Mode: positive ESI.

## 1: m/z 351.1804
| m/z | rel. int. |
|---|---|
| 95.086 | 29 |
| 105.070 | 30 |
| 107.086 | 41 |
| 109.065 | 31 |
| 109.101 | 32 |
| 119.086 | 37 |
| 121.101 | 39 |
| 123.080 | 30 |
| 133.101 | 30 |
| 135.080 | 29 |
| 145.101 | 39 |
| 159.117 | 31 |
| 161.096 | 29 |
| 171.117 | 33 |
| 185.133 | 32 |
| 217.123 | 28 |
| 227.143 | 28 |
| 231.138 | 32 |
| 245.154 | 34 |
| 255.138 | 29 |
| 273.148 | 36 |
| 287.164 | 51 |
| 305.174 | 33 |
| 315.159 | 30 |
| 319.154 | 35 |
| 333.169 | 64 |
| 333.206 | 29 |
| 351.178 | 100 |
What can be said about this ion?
No annotation. Retention time: 485 s.

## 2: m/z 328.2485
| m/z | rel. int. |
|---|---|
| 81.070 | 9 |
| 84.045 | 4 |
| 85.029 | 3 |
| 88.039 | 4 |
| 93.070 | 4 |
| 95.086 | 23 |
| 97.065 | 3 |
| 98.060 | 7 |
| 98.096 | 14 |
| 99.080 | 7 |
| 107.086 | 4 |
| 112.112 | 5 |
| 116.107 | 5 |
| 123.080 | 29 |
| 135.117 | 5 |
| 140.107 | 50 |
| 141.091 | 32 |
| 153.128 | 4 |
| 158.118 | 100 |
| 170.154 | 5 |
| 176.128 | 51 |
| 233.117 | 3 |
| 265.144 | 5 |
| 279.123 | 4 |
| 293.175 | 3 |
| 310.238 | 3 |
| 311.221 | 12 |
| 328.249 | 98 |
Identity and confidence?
C18H33NO4, [M+H]+: CC(C)CC1NC(=O)CCCCCCCC(C)OC(=O)CC1O or an isomer (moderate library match). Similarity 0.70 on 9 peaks. Retention time: 485 s.
Peak assignments: 328.249 C18H34NO4+ (precursor) | 310.238 C18H32NO3+ loss of H2O | 176.128 C8H18NO3+ | 158.118 C8H16NO2+ | 140.107 C8H14NO+ | 135.117 C10H15+ | 123.080 C8H11O+ | 116.107 C6H14NO+ | 112.112 C7H14N+ | 107.086 C8H11+

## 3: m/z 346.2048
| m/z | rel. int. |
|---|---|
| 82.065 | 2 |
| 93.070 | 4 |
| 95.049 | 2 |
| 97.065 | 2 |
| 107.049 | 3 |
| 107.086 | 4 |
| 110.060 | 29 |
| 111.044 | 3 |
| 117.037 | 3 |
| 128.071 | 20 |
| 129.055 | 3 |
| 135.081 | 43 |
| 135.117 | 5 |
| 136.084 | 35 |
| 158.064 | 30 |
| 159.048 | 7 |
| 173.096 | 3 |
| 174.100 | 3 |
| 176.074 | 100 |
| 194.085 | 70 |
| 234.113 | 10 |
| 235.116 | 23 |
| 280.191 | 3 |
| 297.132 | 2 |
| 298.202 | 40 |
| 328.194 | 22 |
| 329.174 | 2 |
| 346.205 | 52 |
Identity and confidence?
Ion formula probably C17H32NO4S+. (p = 0.87). Retention time: 486 s.
Peak assignments: 346.205 C17H32NO4S+ (precursor) | 328.194 C17H30NO3S+ loss of H2O | 298.202 C16H28NO4+ loss of CH4S | 235.116 C14H19OS+ | 194.085 C7H16NO3S+ | 176.074 C7H14NO2S+ | 159.048 C7H11O2S+ | 158.064 C7H12NOS+ | 135.117 C10H15+ | 135.081 C9H11O+ | 128.071 C6H10NO2+ | 110.060 C6H8NO+ | 107.086 C8H11+ | 93.070 C7H9+

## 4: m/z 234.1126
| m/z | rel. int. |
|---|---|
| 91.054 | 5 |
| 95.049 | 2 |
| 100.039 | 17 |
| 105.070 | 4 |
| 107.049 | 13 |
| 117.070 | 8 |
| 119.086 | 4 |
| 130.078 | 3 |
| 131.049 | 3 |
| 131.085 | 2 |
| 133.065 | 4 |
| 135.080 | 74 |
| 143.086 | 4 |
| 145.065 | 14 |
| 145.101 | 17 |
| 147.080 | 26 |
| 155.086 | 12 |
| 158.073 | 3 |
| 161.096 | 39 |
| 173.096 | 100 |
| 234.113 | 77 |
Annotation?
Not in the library, but it fragments like Metaxalone (Cc1cc(C)cc(OCC2CNC(=O)O2)c1) offset by +12.0000 = +C. Formula C13H15NO3, [M+H]+. The formula is firmer than the structure. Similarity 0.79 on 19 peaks. Retention time: 488 s.
Peak assignments: 234.113 C13H16NO3+ (precursor) | 173.096 C12H13O+ loss of CH3NO2 | 161.096 C11H13O+ loss of C2H3NO2 | 155.086 C12H11+ loss of CH5NO3 | 147.080 C10H11O+ loss of C3H5NO2 | 145.065 C10H9O+ loss of C3H7NO2 | 143.086 C11H11+ loss of C2H5NO3 | 135.080 C9H11O+ loss of C4H5NO2 | 131.085 C10H11+ | 131.049 C9H7O+ | 119.086 C9H11+ | 117.070 C9H9+ | 107.049 C7H7O+ | 105.070 C8H9+ | 100.039 C4H6NO2+ | 95.049 C6H7O+ | 91.054 C7H7+

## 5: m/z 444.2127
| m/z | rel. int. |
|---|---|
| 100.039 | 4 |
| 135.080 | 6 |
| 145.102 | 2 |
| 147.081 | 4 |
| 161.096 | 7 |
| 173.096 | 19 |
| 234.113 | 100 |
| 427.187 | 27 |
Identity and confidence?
Composition C23H30N3O6+; not identified further. (p = 1.00). Retention time: 488 s.
Peak assignments: 427.187 C23H27N2O6+ loss of NH3 | 234.113 C13H16NO3+ | 173.096 C12H13O+ | 161.096 C11H13O+ | 135.080 C9H11O+

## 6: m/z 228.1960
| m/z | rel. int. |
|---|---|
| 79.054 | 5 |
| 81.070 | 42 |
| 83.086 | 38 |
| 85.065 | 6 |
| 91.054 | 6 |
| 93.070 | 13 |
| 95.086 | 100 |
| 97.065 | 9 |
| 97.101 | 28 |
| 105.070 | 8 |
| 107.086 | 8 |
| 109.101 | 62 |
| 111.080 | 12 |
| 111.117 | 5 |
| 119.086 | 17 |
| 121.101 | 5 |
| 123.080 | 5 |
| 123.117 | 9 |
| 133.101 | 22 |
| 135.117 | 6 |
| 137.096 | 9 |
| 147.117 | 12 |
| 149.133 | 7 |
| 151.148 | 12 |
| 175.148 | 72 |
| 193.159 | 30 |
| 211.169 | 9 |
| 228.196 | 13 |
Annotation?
Composition C13H26NO2+; not identified further. (p = 1.00). Retention time: 488 s.
Peak assignments: 228.196 C13H26NO2+ (precursor) | 211.169 C13H23O2+ loss of NH3 | 193.159 C13H21O+ loss of H2O + NH3 | 175.148 C13H19+ loss of 2 H2O + NH3 | 151.148 C11H19+ loss of C2H7NO2 | 149.133 C11H17+ loss of C2H9NO2 | 147.117 C11H15+ loss of C2H11NO2 | 135.117 C10H15+ loss of C3H11NO2 | 133.101 C10H13+ loss of C3H13NO2 | 123.117 C9H15+ | 123.080 C8H11O+ | 121.101 C9H13+ | 119.086 C9H11+ | 111.117 C8H15+ | 111.080 C7H11O+ | 109.101 C8H13+ | 107.086 C8H11+ | 105.070 C8H9+ | 97.101 C7H13+ | 97.065 C6H9O+ | 95.086 C7H11+ | 93.070 C7H9+ | 91.054 C7H7+ | 85.065 C5H9O+ | 83.086 C6H11+ | 81.070 C6H9+ | 79.054 C6H7+

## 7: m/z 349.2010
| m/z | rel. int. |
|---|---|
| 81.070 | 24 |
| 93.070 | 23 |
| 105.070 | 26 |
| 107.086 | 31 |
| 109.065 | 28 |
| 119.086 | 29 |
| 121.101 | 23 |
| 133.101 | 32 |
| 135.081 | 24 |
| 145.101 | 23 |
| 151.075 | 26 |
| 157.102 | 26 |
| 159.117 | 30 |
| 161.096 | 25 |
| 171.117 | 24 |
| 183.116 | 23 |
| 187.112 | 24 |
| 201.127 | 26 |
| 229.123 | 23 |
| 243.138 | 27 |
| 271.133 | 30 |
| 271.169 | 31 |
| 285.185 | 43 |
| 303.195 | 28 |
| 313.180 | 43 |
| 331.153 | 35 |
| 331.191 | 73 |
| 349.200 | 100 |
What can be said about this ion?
Composition C20H29O5+; not identified further. (p = 1.00). Retention time: 489 s.
Peak assignments: 349.200 C20H29O5+ (precursor) | 331.191 C20H27O4+ loss of H2O | 313.180 C20H25O3+ loss of 2 H2O | 303.195 C19H27O3+ loss of CH2O2 | 285.185 C19H25O2+ loss of CH2O2 + H2O | 271.169 C18H23O2+ loss of C2H6O3 | 271.133 C17H19O3+ loss of C3H10O2 | 243.138 C16H19O2+ | 229.123 C15H17O2+ | 201.127 C14H17O+ | 187.112 C13H15O+ | 183.116 C14H15+ | 171.117 C13H15+ | 161.096 C11H13O+ | 159.117 C12H15+ | 157.102 C12H13+ | 151.075 C9H11O2+ | 135.081 C9H11O+ | 133.101 C10H13+ | 121.101 C9H13+ | 119.086 C9H11+ | 109.065 C7H9O+ | 107.086 C8H11+ | 105.070 C8H9+ | 93.070 C7H9+ | 81.070 C6H9+

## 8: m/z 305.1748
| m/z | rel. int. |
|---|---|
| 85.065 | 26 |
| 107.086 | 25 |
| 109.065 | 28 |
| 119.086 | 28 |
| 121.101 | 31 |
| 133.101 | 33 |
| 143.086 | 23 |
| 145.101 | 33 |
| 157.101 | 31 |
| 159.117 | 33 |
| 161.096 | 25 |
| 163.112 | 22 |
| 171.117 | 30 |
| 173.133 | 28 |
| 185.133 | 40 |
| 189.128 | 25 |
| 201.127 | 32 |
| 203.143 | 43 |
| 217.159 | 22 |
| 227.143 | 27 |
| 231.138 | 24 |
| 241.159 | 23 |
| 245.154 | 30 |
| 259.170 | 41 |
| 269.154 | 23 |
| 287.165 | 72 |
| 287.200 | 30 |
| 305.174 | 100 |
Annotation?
Composition C18H25O4+; not identified further. (p = 1.00). Retention time: 489 s.
Peak assignments: 305.174 C18H25O4+ (precursor) | 287.165 C18H23O3+ loss of H2O | 269.154 C18H21O2+ loss of 2 H2O | 259.170 C17H23O2+ loss of CH2O2 | 245.154 C16H21O2+ loss of C2H4O2 | 241.159 C17H21O+ loss of CH2O2 + H2O | 231.138 C15H19O2+ loss of C3H6O2 | 227.143 C16H19O+ loss of C2H6O3 | 217.159 C15H21O+ loss of C3H4O3 | 203.143 C14H19O+ | 201.127 C14H17O+ | 189.128 C13H17O+ | 185.133 C14H17+ | 173.133 C13H17+ | 171.117 C13H15+ | 163.112 C11H15O+ | 161.096 C11H13O+ | 159.117 C12H15+ | 157.101 C12H13+ | 143.086 C11H11+ | 133.101 C10H13+ | 121.101 C9H13+ | 119.086 C9H11+ | 109.065 C7H9O+ | 107.086 C8H11+ | 85.065 C5H9O+

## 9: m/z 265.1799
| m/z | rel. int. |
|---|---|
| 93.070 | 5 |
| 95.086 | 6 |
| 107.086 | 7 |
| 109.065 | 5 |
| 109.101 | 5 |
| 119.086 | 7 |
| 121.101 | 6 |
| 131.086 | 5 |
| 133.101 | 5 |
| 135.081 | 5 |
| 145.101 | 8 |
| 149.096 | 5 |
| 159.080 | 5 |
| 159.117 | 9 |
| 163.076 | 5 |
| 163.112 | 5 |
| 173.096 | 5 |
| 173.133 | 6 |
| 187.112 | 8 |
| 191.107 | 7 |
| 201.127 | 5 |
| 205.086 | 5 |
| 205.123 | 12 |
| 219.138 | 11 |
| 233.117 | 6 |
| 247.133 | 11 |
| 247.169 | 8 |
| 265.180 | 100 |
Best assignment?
Composition C16H25O3+; not identified further. (p = 0.99). Retention time: 490 s.
Peak assignments: 265.180 C16H25O3+ (precursor) | 247.169 C16H23O2+ loss of H2O | 219.138 C14H19O2+ loss of C2H6O | 205.123 C13H17O2+ loss of C3H8O | 201.127 C14H17O+ loss of C2H8O2 | 191.107 C12H15O2+ loss of C4H10O | 187.112 C13H15O+ loss of C3H10O2 | 173.133 C13H17+ loss of C3H8O3 | 163.112 C11H15O+ | 163.076 C10H11O2+ | 159.117 C12H15+ | 149.096 C10H13O+ | 135.081 C9H11O+ | 133.101 C10H13+ | 131.086 C10H11+ | 121.101 C9H13+ | 119.086 C9H11+ | 109.101 C8H13+ | 109.065 C7H9O+ | 107.086 C8H11+ | 95.086 C7H11+ | 93.070 C7H9+

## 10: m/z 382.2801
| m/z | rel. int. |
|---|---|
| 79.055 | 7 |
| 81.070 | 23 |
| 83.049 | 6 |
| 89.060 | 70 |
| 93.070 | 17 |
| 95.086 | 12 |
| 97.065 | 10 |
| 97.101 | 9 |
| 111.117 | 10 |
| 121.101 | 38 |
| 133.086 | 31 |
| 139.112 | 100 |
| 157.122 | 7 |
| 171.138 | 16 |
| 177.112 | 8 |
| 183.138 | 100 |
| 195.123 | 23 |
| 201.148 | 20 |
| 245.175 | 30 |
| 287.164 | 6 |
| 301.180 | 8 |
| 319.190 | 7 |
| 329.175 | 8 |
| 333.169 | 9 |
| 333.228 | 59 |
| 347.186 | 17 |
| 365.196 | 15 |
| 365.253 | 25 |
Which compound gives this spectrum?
C18H40NO7+; most likely C18H36O7 as [M+NH4]+. No structure assigned. Class: Fatty Acyls. (p = 0.99). Retention time: 490 s.
Peak assignments: 365.253 C18H37O7+ loss of NH3 | 333.228 C17H33O6+ loss of CH7NO | 201.148 C11H21O3+ | 195.123 C8H19O5+ | 183.138 C11H19O2+ | 177.112 C8H17O4+ | 171.138 C10H19O2+ | 157.122 C9H17O2+ | 139.112 C9H15O+ | 133.086 C6H13O3+ | 121.101 C9H13+ | 111.117 C8H15+ | 97.101 C7H13+ | 97.065 C6H9O+ | 95.086 C7H11+ | 93.070 C7H9+ | 89.060 C4H9O2+ | 83.049 C5H7O+ | 81.070 C6H9+ | 79.055 C6H7+

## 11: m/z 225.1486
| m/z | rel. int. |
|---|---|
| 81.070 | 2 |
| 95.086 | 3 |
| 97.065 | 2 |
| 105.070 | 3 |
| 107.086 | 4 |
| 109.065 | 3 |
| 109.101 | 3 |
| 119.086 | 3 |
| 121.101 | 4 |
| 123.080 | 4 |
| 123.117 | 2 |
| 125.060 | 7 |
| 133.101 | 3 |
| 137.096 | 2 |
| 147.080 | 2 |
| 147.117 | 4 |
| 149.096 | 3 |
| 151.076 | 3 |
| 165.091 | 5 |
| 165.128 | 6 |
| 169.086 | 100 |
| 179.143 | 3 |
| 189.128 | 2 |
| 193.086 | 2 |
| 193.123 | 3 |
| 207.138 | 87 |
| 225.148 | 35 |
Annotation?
C13H21O3+; most likely C13H20O3 as [M+H]+. No structure assigned. (p = 0.99). Retention time: 491 s.
Peak assignments: 225.148 C13H21O3+ (precursor) | 207.138 C13H19O2+ loss of H2O | 169.086 C9H13O3+ loss of C4H8 | 165.128 C11H17O+ loss of C2H4O2 | 165.091 C10H13O2+ loss of C3H8O | 147.117 C11H15+ loss of C2H6O3 | 125.060 C7H9O2+

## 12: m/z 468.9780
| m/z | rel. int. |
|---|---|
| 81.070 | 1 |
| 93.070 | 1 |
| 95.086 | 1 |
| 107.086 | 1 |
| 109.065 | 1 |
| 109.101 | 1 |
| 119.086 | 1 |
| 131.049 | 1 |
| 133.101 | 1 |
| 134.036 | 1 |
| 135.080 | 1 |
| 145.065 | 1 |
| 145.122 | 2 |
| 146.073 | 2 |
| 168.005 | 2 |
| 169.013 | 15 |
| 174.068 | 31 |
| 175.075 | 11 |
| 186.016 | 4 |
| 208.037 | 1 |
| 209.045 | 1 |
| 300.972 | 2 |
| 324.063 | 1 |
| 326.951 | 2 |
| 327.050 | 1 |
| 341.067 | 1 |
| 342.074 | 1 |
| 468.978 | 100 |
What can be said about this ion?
Unassigned. Retention time: 491 s.

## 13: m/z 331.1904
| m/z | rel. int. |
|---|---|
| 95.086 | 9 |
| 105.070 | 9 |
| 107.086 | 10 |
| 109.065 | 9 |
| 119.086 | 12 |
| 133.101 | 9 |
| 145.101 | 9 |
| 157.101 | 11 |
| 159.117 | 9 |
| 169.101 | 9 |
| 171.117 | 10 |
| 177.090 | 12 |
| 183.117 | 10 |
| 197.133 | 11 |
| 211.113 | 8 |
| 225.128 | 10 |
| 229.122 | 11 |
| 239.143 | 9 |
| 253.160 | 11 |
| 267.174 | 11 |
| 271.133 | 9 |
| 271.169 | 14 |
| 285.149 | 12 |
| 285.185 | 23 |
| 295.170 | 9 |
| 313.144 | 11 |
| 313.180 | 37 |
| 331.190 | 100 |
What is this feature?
Composition C20H27O4+; not identified further. (p = 0.99). Retention time: 492 s.
Peak assignments: 331.190 C20H27O4+ (precursor) | 313.180 C20H25O3+ loss of H2O | 295.170 C20H23O2+ loss of 2 H2O | 285.185 C19H25O2+ loss of CH2O2 | 285.149 C18H21O3+ loss of C2H6O | 271.169 C18H23O2+ loss of C2H4O2 | 271.133 C17H19O3+ loss of C3H8O | 267.174 C19H23O+ loss of CH2O2 + H2O | 239.143 C17H19O+ loss of C3H8O3 | 229.122 C15H17O2+ | 225.128 C16H17O+ | 211.113 C15H15O+ | 197.133 C15H17+ | 183.117 C14H15+ | 171.117 C13H15+ | 169.101 C13H13+ | 159.117 C12H15+ | 157.101 C12H13+ | 133.101 C10H13+ | 119.086 C9H11+ | 109.065 C7H9O+ | 107.086 C8H11+ | 105.070 C8H9+ | 95.086 C7H11+

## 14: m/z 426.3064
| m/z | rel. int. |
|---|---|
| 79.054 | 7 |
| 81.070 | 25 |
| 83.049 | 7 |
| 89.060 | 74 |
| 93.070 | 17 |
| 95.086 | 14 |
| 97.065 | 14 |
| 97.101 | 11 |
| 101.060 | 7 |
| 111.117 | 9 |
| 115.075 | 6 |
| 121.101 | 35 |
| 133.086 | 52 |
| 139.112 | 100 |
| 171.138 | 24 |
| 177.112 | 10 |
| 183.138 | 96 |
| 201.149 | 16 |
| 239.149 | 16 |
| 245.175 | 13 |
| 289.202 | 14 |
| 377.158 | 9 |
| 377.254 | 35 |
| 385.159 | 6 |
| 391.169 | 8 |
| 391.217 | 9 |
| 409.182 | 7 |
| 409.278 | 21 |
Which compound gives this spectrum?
C20H44NO8+; most likely C20H40O8 as [M+NH4]+. No structure assigned. (p = 0.98). Retention time: 495 s.
Ranked candidates for C20H40O8 [M+NH4]+: COC(=O)CCCCCCCCOCCOCCOCCOCCOCCO (in silico) (13%) | other (87%)
Peak assignments: 377.254 C19H37O7+ loss of CH7NO | 239.149 C10H23O6+ | 201.149 C11H21O3+ | 183.138 C11H19O2+ | 177.112 C8H17O4+ | 171.138 C10H19O2+ | 139.112 C9H15O+ | 133.086 C6H13O3+ | 121.101 C9H13+ | 115.075 C6H11O2+ | 111.117 C8H15+ | 101.060 C5H9O2+ | 97.101 C7H13+ | 97.065 C6H9O+ | 95.086 C7H11+ | 93.070 C7H9+ | 89.060 C4H9O2+ | 83.049 C5H7O+ | 81.070 C6H9+ | 79.054 C6H7+

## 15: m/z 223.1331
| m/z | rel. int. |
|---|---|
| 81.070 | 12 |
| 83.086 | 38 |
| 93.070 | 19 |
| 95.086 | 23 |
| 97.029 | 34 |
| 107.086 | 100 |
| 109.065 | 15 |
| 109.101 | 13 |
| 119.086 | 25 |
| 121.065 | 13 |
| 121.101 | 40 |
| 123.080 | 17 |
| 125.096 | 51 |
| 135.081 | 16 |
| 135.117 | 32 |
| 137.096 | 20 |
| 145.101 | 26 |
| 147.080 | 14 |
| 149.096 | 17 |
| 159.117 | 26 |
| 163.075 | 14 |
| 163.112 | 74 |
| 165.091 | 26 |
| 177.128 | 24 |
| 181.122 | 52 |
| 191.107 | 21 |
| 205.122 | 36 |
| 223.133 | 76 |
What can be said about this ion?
Composition C13H19O3+; not identified further. (p = 1.00). Retention time: 495 s.
Peak assignments: 223.133 C13H19O3+ (precursor) | 205.122 C13H17O2+ loss of H2O | 191.107 C12H15O2+ loss of CH4O | 181.122 C11H17O2+ loss of C2H2O | 177.128 C12H17O+ loss of CH2O2 | 165.091 C10H13O2+ loss of C3H6O | 163.112 C11H15O+ loss of C2H4O2 | 163.075 C10H11O2+ loss of C3H8O | 159.117 C12H15+ loss of CH2O2 + H2O | 149.096 C10H13O+ loss of C3H6O2 | 147.080 C10H11O+ loss of C3H8O2 | 137.096 C9H13O+ loss of C4H6O2 | 135.117 C10H15+ loss of C3H4O3 | 135.081 C9H11O+ loss of C4H8O2 | 125.096 C8H13O+ loss of C5H6O2 | 123.080 C8H11O+ | 121.101 C9H13+ | 121.065 C8H9O+ | 119.086 C9H11+ | 109.101 C8H13+ | 109.065 C7H9O+ | 107.086 C8H11+ | 97.029 C5H5O2+ | 95.086 C7H11+ | 93.070 C7H9+ | 83.086 C6H11+ | 81.070 C6H9+

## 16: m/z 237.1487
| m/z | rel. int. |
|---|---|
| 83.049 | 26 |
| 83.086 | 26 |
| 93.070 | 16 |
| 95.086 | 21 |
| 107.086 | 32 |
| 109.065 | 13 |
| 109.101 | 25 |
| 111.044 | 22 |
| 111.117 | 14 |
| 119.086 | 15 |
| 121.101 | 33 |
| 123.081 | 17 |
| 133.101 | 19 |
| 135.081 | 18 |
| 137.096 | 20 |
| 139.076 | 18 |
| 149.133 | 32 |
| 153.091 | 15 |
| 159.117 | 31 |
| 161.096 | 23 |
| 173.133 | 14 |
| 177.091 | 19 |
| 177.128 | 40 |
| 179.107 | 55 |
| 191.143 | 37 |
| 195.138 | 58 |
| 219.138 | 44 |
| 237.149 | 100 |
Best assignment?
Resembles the [M+H-2H2O]+ spectrum of Dihydroartemisinin (CC1CCC2C(C)C(O)OC3OC4(C)CCC1C32OO4, m/z 249.1485); the precursor differs by -C. That gives C14H21O3+. The scaffold is a hypothesis. Retention time: 496 s.
Peak assignments: 237.149 C14H21O3+ (precursor) | 219.138 C14H19O2+ loss of H2O | 191.143 C13H19O+ loss of CH2O2 | 179.107 C11H15O2+ loss of C3H6O | 177.128 C12H17O+ loss of C2H4O2 | 173.133 C13H17+ loss of CH2O2 + H2O | 161.096 C11H13O+ loss of C3H8O2 | 159.117 C12H15+ loss of C2H6O3 | 149.133 C11H17+ loss of C3H4O3 | 139.076 C8H11O2+ loss of C6H10O | 137.096 C9H13O+ | 135.081 C9H11O+ | 133.101 C10H13+ | 123.081 C8H11O+ | 121.101 C9H13+ | 119.086 C9H11+ | 109.101 C8H13+ | 109.065 C7H9O+ | 107.086 C8H11+ | 95.086 C7H11+ | 93.070 C7H9+ | 83.086 C6H11+ | 83.049 C5H7O+

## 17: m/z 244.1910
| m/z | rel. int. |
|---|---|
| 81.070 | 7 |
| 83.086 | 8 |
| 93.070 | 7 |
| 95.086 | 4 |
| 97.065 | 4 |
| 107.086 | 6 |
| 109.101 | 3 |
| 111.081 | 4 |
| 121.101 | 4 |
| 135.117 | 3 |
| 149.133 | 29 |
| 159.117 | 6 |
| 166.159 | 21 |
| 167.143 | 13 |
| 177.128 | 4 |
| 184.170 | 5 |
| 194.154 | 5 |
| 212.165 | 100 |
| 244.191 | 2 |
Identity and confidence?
C13H26NO3+; most likely C13H25NO3 as [M+H]+. No structure assigned. Class: Fatty Acyls. (p = 1.00). Retention time: 497 s.
Peak assignments: 244.191 C13H26NO3+ (precursor) | 212.165 C12H22NO2+ loss of CH4O | 194.154 C12H20NO+ loss of CH6O2 | 184.170 C11H22NO+ loss of C2H4O2 | 177.128 C12H17O+ loss of CH9NO2 | 167.143 C11H19O+ loss of C2H7NO2 | 166.159 C11H20N+ loss of C2H6O3 | 159.117 C12H15+ loss of CH11NO3 | 149.133 C11H17+ loss of C2H9NO3 | 121.101 C9H13+ | 107.086 C8H11+ | 97.065 C6H9O+ | 93.070 C7H9+ | 83.086 C6H11+ | 81.070 C6H9+

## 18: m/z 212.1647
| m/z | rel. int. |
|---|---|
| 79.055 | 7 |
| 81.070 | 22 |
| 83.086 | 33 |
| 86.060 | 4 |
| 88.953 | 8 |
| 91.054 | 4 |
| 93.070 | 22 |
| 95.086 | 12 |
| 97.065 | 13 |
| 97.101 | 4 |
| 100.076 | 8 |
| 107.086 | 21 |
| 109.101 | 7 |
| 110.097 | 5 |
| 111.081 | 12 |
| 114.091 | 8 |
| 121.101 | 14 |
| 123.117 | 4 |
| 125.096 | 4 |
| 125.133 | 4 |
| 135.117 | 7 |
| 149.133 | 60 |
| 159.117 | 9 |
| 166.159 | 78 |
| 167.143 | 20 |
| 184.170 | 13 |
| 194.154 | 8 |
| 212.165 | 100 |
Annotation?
Composition C12H22NO2+; not identified further. (p = 1.00). Retention time: 498 s.
Peak assignments: 212.165 C12H22NO2+ (precursor) | 194.154 C12H20NO+ loss of H2O | 184.170 C11H22NO+ loss of CO | 167.143 C11H19O+ loss of CH3NO | 166.159 C11H20N+ loss of CH2O2 | 159.117 C12H15+ loss of 2 H2O + NH3 | 149.133 C11H17+ loss of CH5NO2 | 135.117 C10H15+ loss of C2H7NO2 | 125.133 C9H17+ loss of C3H5NO2 | 125.096 C8H13O+ loss of C4H9NO | 123.117 C9H15+ loss of C3H7NO2 | 121.101 C9H13+ loss of C3H9NO2 | 114.091 C6H12NO+ loss of C6H10O | 111.081 C7H11O+ | 110.097 C7H12N+ | 109.101 C8H13+ | 107.086 C8H11+ | 100.076 C5H10NO+ | 97.101 C7H13+ | 97.065 C6H9O+ | 95.086 C7H11+ | 93.070 C7H9+ | 91.054 C7H7+ | 86.060 C4H8NO+ | 83.086 C6H11+ | 81.070 C6H9+ | 79.055 C6H7+

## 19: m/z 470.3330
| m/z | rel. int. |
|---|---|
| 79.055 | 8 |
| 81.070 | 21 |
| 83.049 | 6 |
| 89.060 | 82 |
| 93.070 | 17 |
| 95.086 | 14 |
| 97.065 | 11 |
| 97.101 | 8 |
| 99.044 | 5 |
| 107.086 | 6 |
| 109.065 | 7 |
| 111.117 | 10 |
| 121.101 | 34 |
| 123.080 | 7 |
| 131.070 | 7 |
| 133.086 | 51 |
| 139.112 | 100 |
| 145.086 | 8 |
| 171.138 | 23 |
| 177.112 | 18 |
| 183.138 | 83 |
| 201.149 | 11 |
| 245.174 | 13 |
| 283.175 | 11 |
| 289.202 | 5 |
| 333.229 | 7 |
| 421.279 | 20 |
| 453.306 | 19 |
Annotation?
C22H48NO9+; most likely C22H44O9 as [M+NH4]+. No structure assigned. Class: Fatty Acyls. (p = 0.99). Retention time: 499 s.
Peak assignments: 453.306 C22H45O9+ loss of NH3 | 421.279 C21H41O8+ loss of CH7NO | 283.175 C12H27O7+ | 245.174 C13H25O4+ | 201.149 C11H21O3+ | 183.138 C11H19O2+ | 177.112 C8H17O4+ | 171.138 C10H19O2+ | 139.112 C9H15O+ | 133.086 C6H13O3+ | 131.070 C6H11O3+ | 123.080 C8H11O+ | 121.101 C9H13+ | 111.117 C8H15+ | 109.065 C7H9O+ | 107.086 C8H11+ | 99.044 C5H7O2+ | 97.101 C7H13+ | 97.065 C6H9O+ | 95.086 C7H11+ | 93.070 C7H9+ | 89.060 C4H9O2+ | 83.049 C5H7O+ | 81.070 C6H9+ | 79.055 C6H7+

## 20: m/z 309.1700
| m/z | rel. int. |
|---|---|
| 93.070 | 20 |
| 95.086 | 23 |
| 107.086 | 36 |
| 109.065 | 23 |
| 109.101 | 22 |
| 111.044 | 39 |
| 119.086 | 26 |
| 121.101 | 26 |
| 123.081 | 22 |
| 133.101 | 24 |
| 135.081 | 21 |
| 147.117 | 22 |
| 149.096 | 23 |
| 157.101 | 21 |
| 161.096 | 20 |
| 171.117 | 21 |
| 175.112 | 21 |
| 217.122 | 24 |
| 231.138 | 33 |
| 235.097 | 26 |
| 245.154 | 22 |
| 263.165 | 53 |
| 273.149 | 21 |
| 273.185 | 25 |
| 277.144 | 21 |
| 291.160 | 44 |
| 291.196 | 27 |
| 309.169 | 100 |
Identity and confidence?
Composition C17H25O5+; not identified further. (p = 0.99). Retention time: 499 s.
Peak assignments: 309.169 C17H25O5+ (precursor) | 291.160 C17H23O4+ loss of H2O | 277.144 C16H21O4+ loss of CH4O | 273.149 C17H21O3+ loss of 2 H2O | 263.165 C16H23O3+ loss of CH2O2 | 245.154 C16H21O2+ loss of CH2O2 + H2O | 235.097 C13H15O4+ loss of C4H10O | 231.138 C15H19O2+ loss of C2H6O3 | 217.122 C14H17O2+ loss of C3H8O3 | 175.112 C12H15O+ | 171.117 C13H15+ | 161.096 C11H13O+ | 157.101 C12H13+ | 149.096 C10H13O+ | 147.117 C11H15+ | 135.081 C9H11O+ | 133.101 C10H13+ | 123.081 C8H11O+ | 121.101 C9H13+ | 119.086 C9H11+ | 111.044 C6H7O2+ | 109.101 C8H13+ | 109.065 C7H9O+ | 107.086 C8H11+ | 95.086 C7H11+ | 93.070 C7H9+

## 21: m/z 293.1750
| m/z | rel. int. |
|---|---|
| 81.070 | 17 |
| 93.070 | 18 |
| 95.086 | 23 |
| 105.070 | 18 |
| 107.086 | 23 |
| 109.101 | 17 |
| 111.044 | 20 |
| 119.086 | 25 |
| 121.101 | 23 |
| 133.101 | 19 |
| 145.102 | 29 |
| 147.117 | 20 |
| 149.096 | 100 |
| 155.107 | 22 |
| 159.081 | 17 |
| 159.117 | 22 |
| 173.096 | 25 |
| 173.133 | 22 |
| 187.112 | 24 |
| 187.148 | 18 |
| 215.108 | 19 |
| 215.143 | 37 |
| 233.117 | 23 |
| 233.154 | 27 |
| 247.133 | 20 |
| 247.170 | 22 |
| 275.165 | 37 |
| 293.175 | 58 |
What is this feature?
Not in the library, but it fragments like parthenolide (C=C1C(=O)OC2C1CCC(C)=CCCC1(C)OC21) offset by +44.0262 = +C2H4O. Ion C17H25O4+, neutral C17H24O4. Treat the relationship as a lead only. Retention time: 499 s.
Peak assignments: 293.175 C17H25O4+ (precursor) | 275.165 C17H23O3+ loss of H2O | 247.170 C16H23O2+ loss of CH2O2 | 247.133 C15H19O3+ loss of C2H6O | 233.154 C15H21O2+ loss of C2H4O2 | 233.117 C14H17O3+ loss of C3H8O | 215.143 C15H19O+ loss of C2H6O3 | 215.108 C14H15O2+ loss of C3H10O2 | 187.148 C14H19+ | 187.112 C13H15O+ | 173.096 C12H13O+ | 159.117 C12H15+ | 149.096 C10H13O+ | 147.117 C11H15+ | 133.101 C10H13+ | 121.101 C9H13+ | 119.086 C9H11+ | 109.101 C8H13+ | 107.086 C8H11+ | 105.070 C8H9+ | 95.086 C7H11+ | 93.070 C7H9+ | 81.070 C6H9+

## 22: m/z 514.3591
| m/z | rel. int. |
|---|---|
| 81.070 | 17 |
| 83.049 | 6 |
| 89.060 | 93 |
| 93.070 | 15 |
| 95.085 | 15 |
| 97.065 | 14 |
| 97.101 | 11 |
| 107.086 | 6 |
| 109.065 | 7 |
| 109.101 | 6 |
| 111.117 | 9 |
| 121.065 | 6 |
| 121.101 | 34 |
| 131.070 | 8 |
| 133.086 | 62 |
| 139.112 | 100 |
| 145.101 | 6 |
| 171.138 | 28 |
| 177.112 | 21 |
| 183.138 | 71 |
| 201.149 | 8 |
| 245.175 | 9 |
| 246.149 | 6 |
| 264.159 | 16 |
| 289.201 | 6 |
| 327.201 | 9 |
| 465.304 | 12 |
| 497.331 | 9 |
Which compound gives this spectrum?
C24H52NO10+; most likely C24H48O10 as [M+NH4]+. No structure assigned. Class: Fatty Acyls. (p = 0.98). Retention time: 502 s.
Ranked candidates for C24H48O10 [M+NH4]+: COC(=O)CCCCCCCCOCCOCCOCCOCCOCCOCCOCCO (in silico) (10%) | other (90%)
Peak assignments: 327.201 C14H31O8+ | 264.159 C15H22NO3+ | 246.149 C15H20NO2+ | 245.175 C13H25O4+ | 201.149 C11H21O3+ | 183.138 C11H19O2+ | 177.112 C8H17O4+ | 171.138 C10H19O2+ | 139.112 C9H15O+ | 133.086 C6H13O3+ | 131.070 C6H11O3+ | 121.101 C9H13+ | 121.065 C8H9O+ | 111.117 C8H15+ | 109.101 C8H13+ | 109.065 C7H9O+ | 107.086 C8H11+ | 97.101 C7H13+ | 97.065 C6H9O+ | 95.085 C7H11+ | 93.070 C7H9+ | 89.060 C4H9O2+ | 83.049 C5H7O+ | 81.070 C6H9+

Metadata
Source given for the study: environmental samples
Instrument: Q Exactive
Study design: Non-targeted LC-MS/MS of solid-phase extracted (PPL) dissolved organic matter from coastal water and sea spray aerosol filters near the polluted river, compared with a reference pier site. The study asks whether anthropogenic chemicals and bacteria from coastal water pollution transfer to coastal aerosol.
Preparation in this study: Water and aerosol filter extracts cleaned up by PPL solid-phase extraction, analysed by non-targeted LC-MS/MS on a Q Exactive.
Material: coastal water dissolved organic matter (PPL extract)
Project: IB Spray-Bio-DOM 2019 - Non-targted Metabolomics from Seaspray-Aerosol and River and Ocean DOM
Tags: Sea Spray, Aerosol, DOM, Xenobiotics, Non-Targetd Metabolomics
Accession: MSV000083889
